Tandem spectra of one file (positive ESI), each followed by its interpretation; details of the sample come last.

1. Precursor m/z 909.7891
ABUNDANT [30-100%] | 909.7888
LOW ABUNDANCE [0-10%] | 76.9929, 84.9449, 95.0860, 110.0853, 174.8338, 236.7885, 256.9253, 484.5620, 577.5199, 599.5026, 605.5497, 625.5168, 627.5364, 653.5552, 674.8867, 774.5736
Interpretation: Tentative composition C57H106NaO6+.

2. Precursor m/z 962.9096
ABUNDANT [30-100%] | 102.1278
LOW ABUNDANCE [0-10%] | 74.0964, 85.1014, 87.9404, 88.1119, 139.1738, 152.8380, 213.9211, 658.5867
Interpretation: The ion is C61H120NO6+. Likely class: Glycerolipids.

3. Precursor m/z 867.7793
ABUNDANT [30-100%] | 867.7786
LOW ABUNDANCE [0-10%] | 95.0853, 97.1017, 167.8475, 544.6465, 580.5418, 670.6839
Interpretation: Tentative composition C55H104NaO5+.

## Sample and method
Species: Homo sapiens
Acquired on: Thermo Q Exactive Orbitrap
Preparation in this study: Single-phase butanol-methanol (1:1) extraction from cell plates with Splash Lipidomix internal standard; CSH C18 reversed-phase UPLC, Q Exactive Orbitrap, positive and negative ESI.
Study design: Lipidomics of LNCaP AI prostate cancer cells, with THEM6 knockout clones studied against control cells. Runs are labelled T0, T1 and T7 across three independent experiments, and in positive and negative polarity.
Extract: butanol-methanol (1:1)
Strain: LNCaP AI
Material: LNCaP AI cells
Method: positive polarity, reversed-phase C18
Title: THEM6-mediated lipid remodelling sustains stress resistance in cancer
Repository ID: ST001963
